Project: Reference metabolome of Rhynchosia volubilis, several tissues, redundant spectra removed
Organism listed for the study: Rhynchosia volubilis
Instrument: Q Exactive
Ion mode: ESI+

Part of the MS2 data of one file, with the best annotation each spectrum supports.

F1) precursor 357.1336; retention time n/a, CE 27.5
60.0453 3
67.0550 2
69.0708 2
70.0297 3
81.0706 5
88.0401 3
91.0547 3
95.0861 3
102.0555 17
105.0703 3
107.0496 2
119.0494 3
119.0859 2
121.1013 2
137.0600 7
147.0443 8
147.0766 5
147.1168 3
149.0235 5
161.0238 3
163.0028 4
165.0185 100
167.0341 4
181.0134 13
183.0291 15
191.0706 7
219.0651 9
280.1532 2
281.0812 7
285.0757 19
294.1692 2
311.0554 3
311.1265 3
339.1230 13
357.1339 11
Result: Composition C20H21O6+; not identified further.
Assigned peaks: 81.0706 C6H9+; 137.0600 C8H9O2+; 147.0443 C9H7O2+; 149.0235 C8H5O3+; 165.0185 C8H5O4+; 181.0134 C8H5O5+; 183.0291 C8H7O5+; 191.0706 C11H11O3+; 219.0651 C12H11O4+; 281.0812 C17H13O4+; 285.0757 C16H13O5+; 339.1230 C20H19O5+; 357.1339 C20H21O6+ (precursor)

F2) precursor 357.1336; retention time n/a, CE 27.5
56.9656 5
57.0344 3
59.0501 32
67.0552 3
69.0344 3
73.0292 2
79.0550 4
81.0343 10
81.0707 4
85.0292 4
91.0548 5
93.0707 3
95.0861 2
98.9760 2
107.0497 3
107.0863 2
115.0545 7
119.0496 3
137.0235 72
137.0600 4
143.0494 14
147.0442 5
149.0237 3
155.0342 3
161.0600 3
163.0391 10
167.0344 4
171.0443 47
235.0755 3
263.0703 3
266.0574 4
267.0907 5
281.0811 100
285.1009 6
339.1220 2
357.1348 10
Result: Ion C20H21O6+, likely [M+H]+ of C20H20O6; structure open.
Assigned peaks: 59.0501 C3H7O+; 81.0343 C5H5O+; 81.0707 C6H9+; 85.0292 C4H5O2+; 91.0548 C7H7+; 115.0545 C9H7+; 137.0235 C7H5O3+; 143.0494 C10H7O+; 147.0442 C9H7O2+; 163.0391 C9H7O3+; 171.0443 C11H7O2+; 281.0811 C17H13O4+; 357.1348 C20H21O6+ (precursor)
Candidates for C20H20O6 [M+H]+, with the chance of each: 19% CC(C)(O)C1Oc2ccc(C=CC(=O)c3ccc(O)cc3O)cc2C1O (in silico); 9% Brosimacutin G, CC(C)(O)C1Oc2ccc(C(=O)C=Cc3ccc(O)cc3)c(O)c2C1O; 72% other

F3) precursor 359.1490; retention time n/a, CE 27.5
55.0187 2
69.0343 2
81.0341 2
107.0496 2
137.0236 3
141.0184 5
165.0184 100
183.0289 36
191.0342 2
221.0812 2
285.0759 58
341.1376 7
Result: Ion C20H23O6+, likely [M+H]+ of C20H22O6; structure open.
Assigned peaks: 141.0184 C6H5O4+; 165.0184 C8H5O4+; 183.0289 C8H7O5+; 285.0759 C16H13O5+
Candidates for C20H22O6 [M+H]+, with the chance of each: 20% CC(C)(O)CCc1c(O)cc(O)c2c1OC(c1ccc(O)cc1)CC2=O; 9% CC(C)(O)CCc1c(O)cc2c(c1O)C(=O)CC(c1ccc(O)cc1)O2 (in silico); 71% other

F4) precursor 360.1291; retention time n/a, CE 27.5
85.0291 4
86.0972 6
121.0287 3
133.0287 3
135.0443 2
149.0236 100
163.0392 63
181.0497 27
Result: Composition C15H22NO9+; not identified further. Class: Organooxygen compounds.
Assigned peaks: 149.0236 C8H5O3+; 163.0392 C9H7O3+; 181.0497 C9H9O4+

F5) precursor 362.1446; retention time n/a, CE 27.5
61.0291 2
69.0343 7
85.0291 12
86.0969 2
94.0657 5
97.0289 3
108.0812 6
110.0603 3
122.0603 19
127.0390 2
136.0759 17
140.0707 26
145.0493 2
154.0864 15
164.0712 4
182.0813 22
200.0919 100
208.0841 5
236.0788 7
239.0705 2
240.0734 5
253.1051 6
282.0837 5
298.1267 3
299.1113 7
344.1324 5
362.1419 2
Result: Ion C15H24NO9+, likely [M+H]+ of C15H23NO9; structure open.
Assigned peaks: 69.0343 C4H5O+; 85.0291 C4H5O2+; 94.0657 C6H8N+; 108.0812 C7H10N+; 122.0603 C7H8NO+; 136.0759 C8H10NO+; 140.0707 C7H10NO2+; 154.0864 C8H12NO2+; 182.0813 C9H12NO3+; 200.0919 C9H14NO4+; 362.1419 C15H24NO9+ (precursor)

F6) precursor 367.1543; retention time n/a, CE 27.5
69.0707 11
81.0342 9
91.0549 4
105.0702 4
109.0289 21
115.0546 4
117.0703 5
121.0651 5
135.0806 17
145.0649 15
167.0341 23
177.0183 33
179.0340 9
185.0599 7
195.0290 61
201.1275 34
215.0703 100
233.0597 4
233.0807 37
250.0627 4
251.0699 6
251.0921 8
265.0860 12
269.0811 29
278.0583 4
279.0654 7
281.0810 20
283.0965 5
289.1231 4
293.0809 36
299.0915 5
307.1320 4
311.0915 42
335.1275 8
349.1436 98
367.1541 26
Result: Composition C22H23O5+; not identified further.
Assigned peaks: 69.0707 C5H9+; 81.0342 C5H5O+; 91.0549 C7H7+; 109.0289 C6H5O2+; 115.0546 C9H7+; 117.0703 C9H9+; 121.0651 C8H9O+; 135.0806 C9H11O+; 145.0649 C10H9O+; 167.0341 C8H7O4+; 177.0183 C9H5O4+; 179.0340 C9H7O4+; 185.0599 C12H9O2+; 195.0290 C9H7O5+; 201.1275 C14H17O+; 215.0703 C13H11O3+; 233.0597 C16H9O2+; 233.0807 C13H13O4+; 251.0699 C16H11O3+; 251.0921 C13H15O5+; 265.0860 C17H13O3+; 269.0811 C16H13O4+; 279.0654 C17H11O4+; 281.0810 C17H13O4+; 283.0965 C17H15O4+; 293.0809 C18H13O4+; 299.0915 C17H15O5+; 311.0915 C18H15O5+; 335.1275 C21H19O4+; 349.1436 C22H21O4+; 367.1541 C22H23O5+ (precursor)

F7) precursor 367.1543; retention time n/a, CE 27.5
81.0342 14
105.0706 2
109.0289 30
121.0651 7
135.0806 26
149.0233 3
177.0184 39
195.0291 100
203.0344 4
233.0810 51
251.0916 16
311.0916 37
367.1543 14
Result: Composition C22H23O5+; not identified further. Class: Flavonoids.
Assigned peaks: 81.0342 C5H5O+; 109.0289 C6H5O2+; 121.0651 C8H9O+; 135.0806 C9H11O+; 177.0184 C9H5O4+; 195.0291 C9H7O5+; 233.0810 C13H13O4+; 251.0916 C13H15O5+; 311.0916 C18H15O5+; 367.1543 C22H23O5+ (precursor)

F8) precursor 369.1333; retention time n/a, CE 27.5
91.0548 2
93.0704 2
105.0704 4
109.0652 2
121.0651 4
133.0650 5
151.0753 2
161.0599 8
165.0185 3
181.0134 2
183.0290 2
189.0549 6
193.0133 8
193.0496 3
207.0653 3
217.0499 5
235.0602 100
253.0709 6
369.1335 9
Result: Ion C21H21O6+, likely [M+H]+ of C21H20O6; structure open.
Assigned peaks: 121.0651 C8H9O+; 133.0650 C9H9O+; 161.0599 C10H9O2+; 189.0549 C11H9O3+; 193.0133 C9H5O5+; 217.0499 C12H9O4+; 235.0602 C12H11O5+; 253.0709 C12H13O6+; 369.1335 C21H21O6+ (precursor)

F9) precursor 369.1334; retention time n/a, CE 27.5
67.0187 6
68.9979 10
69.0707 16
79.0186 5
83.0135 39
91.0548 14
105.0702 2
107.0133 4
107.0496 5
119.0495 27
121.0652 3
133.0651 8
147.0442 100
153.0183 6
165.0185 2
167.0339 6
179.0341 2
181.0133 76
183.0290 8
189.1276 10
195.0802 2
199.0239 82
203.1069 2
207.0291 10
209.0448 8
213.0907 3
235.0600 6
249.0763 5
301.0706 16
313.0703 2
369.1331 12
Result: Ion C21H21O6+, likely [M+H]+ of C21H20O6; structure open.
Assigned peaks: 67.0187 C4H3O+; 68.9979 C3HO2+; 69.0707 C5H9+; 79.0186 C5H3O+; 83.0135 C4H3O2+; 91.0548 C7H7+; 107.0496 C7H7O+; 119.0495 C8H7O+; 133.0651 C9H9O+; 147.0442 C9H7O2+; 153.0183 C7H5O4+; 167.0339 C8H7O4+; 181.0133 C8H5O5+; 183.0290 C8H7O5+; 189.1276 C13H17O+; 199.0239 C8H7O6+; 207.0291 C10H7O5+; 209.0448 C10H9O5+; 235.0600 C12H11O5+; 249.0763 C13H13O5+; 301.0706 C16H13O6+; 369.1331 C21H21O6+ (precursor)

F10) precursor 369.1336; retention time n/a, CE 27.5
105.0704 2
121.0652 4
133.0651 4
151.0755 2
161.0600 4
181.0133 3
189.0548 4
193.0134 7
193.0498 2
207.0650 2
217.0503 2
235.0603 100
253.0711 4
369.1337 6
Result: Ion C21H21O6+, likely [M+H]+ of C21H20O6; structure open.
Assigned peaks: 133.0651 C9H9O+; 193.0134 C9H5O5+; 235.0603 C12H11O5+; 369.1337 C21H21O6+ (precursor)

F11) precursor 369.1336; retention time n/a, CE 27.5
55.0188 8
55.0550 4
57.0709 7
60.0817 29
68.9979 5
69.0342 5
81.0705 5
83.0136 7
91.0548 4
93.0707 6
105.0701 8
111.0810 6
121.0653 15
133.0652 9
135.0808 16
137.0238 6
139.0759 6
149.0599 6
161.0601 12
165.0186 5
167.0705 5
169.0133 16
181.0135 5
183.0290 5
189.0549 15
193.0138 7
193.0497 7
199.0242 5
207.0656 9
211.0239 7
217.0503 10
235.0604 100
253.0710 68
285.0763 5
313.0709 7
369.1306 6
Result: Ion C21H21O6+, likely [M+H]+ of C21H20O6; structure open.
Assigned peaks: 55.0188 C3H3O+; 55.0550 C4H7+; 57.0709 C4H9+; 68.9979 C3HO2+; 69.0342 C4H5O+; 81.0705 C6H9+; 83.0136 C4H3O2+; 91.0548 C7H7+; 93.0707 C7H9+; 105.0701 C8H9+; 111.0810 C7H11O+; 121.0653 C8H9O+; 133.0652 C9H9O+; 135.0808 C9H11O+; 137.0238 C7H5O3+; 139.0759 C8H11O2+; 149.0599 C9H9O2+; 161.0601 C10H9O2+; 165.0186 C8H5O4+; 167.0705 C9H11O3+; 169.0133 C7H5O5+; 181.0135 C8H5O5+; 183.0290 C8H7O5+; 189.0549 C11H9O3+; 193.0138 C9H5O5+; 193.0497 C10H9O4+; 199.0242 C8H7O6+; 207.0656 C11H11O4+; 211.0239 C9H7O6+; 217.0503 C12H9O4+; 235.0604 C12H11O5+; 253.0710 C12H13O6+; 285.0763 C16H13O5+; 313.0709 C17H13O6+; 369.1306 C21H21O6+ (precursor)

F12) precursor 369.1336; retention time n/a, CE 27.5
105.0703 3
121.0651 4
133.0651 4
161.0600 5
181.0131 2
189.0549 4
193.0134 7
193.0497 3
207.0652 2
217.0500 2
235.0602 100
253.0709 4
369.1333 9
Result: Ion C21H21O6+, likely [M+H]+ of C21H20O6; structure open.
Assigned peaks: 121.0651 C8H9O+; 161.0600 C10H9O2+; 193.0134 C9H5O5+; 235.0602 C12H11O5+; 253.0709 C12H13O6+; 369.1333 C21H21O6+ (precursor)

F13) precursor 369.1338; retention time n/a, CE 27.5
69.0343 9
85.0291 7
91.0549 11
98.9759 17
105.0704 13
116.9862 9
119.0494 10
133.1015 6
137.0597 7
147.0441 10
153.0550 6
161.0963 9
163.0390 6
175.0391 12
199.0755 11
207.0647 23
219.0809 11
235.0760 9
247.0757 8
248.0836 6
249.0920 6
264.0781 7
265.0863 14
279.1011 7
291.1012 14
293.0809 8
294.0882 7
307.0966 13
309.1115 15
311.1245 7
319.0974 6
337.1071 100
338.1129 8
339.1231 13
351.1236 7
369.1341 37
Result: Composition C21H21O6+; not identified further.
Assigned peaks: 69.0343 C4H5O+; 85.0291 C4H5O2+; 91.0549 C7H7+; 105.0704 C8H9+; 119.0494 C8H7O+; 133.1015 C10H13+; 137.0597 C8H9O2+; 147.0441 C9H7O2+; 153.0550 C8H9O3+; 161.0963 C11H13O+; 163.0390 C9H7O3+; 175.0391 C10H7O3+; 199.0755 C13H11O2+; 207.0647 C11H11O4+; 219.0809 C16H11O+; 235.0760 C16H11O2+; 247.0757 C17H11O2+; 249.0920 C17H13O2+; 265.0863 C17H13O3+; 279.1011 C18H15O3+; 291.1012 C19H15O3+; 293.0809 C18H13O4+; 307.0966 C19H15O4+; 319.0974 C20H15O4+; 337.1071 C20H17O5+; 339.1231 C20H19O5+; 351.1236 C21H19O5+; 369.1341 C21H21O6+ (precursor)

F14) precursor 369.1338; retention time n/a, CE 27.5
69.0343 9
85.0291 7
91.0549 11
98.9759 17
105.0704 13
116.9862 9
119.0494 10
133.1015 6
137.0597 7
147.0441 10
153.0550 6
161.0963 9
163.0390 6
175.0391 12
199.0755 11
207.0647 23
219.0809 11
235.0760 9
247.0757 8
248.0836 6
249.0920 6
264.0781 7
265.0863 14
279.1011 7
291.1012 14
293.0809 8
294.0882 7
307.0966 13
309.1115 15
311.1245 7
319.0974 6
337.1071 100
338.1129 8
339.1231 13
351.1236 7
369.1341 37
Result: Composition C21H21O6+; not identified further.
Assigned peaks: 69.0343 C4H5O+; 85.0291 C4H5O2+; 91.0549 C7H7+; 105.0704 C8H9+; 119.0494 C8H7O+; 133.1015 C10H13+; 137.0597 C8H9O2+; 147.0441 C9H7O2+; 153.0550 C8H9O3+; 161.0963 C11H13O+; 163.0390 C9H7O3+; 175.0391 C10H7O3+; 199.0755 C13H11O2+; 207.0647 C11H11O4+; 219.0809 C16H11O+; 235.0760 C16H11O2+; 247.0757 C17H11O2+; 249.0920 C17H13O2+; 265.0863 C17H13O3+; 279.1011 C18H15O3+; 291.1012 C19H15O3+; 293.0809 C18H13O4+; 307.0966 C19H15O4+; 319.0974 C20H15O4+; 337.1071 C20H17O5+; 339.1231 C20H19O5+; 351.1236 C21H19O5+; 369.1341 C21H21O6+ (precursor)
Candidates for C21H20O6 [M+H]+, with the chance of each: 23% COc1cc(C=CC(=O)CC(=O)C=Cc2ccc(O)cc2)cc(OC)c1O; 77% other

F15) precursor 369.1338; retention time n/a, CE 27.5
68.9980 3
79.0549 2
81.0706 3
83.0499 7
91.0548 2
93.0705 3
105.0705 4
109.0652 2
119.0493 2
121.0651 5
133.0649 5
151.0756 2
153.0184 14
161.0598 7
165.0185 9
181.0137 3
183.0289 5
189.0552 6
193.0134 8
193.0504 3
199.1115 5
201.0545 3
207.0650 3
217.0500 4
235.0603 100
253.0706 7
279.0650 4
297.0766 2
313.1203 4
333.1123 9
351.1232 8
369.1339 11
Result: Ion C21H21O6+, likely [M+H]+ of C21H20O6; structure open.
Assigned peaks: 83.0499 C5H7O+; 105.0705 C8H9+; 121.0651 C8H9O+; 133.0649 C9H9O+; 153.0184 C7H5O4+; 161.0598 C10H9O2+; 165.0185 C8H5O4+; 183.0289 C8H7O5+; 189.0552 C11H9O3+; 193.0134 C9H5O5+; 199.1115 C14H15O+; 235.0603 C12H11O5+; 253.0706 C12H13O6+; 279.0650 C17H11O4+; 333.1123 C21H17O4+; 351.1232 C21H19O5+; 369.1339 C21H21O6+ (precursor)

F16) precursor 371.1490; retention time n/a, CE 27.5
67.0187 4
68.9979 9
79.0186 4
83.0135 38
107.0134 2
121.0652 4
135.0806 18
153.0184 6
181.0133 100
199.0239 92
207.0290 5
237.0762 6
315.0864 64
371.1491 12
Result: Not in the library, but it fragments like 5,7-dihydroxy-2-(4-methoxyphenyl)-6-(3-methylbut-2-enyl)-2,3-dihydrochromen-4-one (COc1ccc(C2CC(=O)c3c(cc(O)c(CC=C(C)C)c3O)O2)cc1) offset by +15.9949 = +O. Formula C21H22O6, [M+H]+. The scaffold is a hypothesis.
Assigned peaks: 67.0187 C4H3O+; 68.9979 C3HO2+; 79.0186 C5H3O+; 83.0135 C4H3O2+; 121.0652 C8H9O+; 135.0806 C9H11O+; 153.0184 C7H5O4+; 181.0133 C8H5O5+; 199.0239 C8H7O6+; 207.0290 C10H7O5+; 237.0762 C12H13O5+; 315.0864 C17H15O6+; 371.1491 C21H23O6+ (precursor)

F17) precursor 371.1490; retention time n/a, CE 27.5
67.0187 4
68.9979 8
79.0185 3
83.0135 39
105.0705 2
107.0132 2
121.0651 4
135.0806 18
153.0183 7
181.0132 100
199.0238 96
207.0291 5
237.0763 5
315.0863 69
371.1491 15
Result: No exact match. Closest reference: 5,7-dihydroxy-2-(4-methoxyphenyl)-6-(3-methylbut-2-enyl)-2,3-dihydrochromen-4-one, COc1ccc(C2CC(=O)c3c(cc(O)c(CC=C(C)C)c3O)O2)cc1 ([M+H]+ 355.1540), shifted by +15.9949 (+O). Formula C21H22O6, [M+H]+. The scaffold is a hypothesis.
Assigned peaks: 67.0187 C4H3O+; 68.9979 C3HO2+; 79.0185 C5H3O+; 83.0135 C4H3O2+; 105.0705 C8H9+; 121.0651 C8H9O+; 135.0806 C9H11O+; 153.0183 C7H5O4+; 181.0132 C8H5O5+; 199.0238 C8H7O6+; 207.0291 C10H7O5+; 237.0763 C12H13O5+; 315.0863 C17H15O6+; 371.1491 C21H23O6+ (precursor)

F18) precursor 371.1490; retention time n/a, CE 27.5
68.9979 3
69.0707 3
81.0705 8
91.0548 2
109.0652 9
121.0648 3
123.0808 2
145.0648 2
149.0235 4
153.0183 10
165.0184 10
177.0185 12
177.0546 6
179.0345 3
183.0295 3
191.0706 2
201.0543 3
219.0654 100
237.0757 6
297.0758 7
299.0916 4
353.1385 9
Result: Composition C21H23O6+; not identified further.
Assigned peaks: 81.0705 C6H9+; 109.0652 C7H9O+; 153.0183 C7H5O4+; 165.0184 C8H5O4+; 177.0185 C9H5O4+; 177.0546 C10H9O3+; 219.0654 C12H11O4+; 237.0757 C12H13O5+; 297.0758 C17H13O5+; 299.0916 C17H15O5+; 353.1385 C21H21O5+
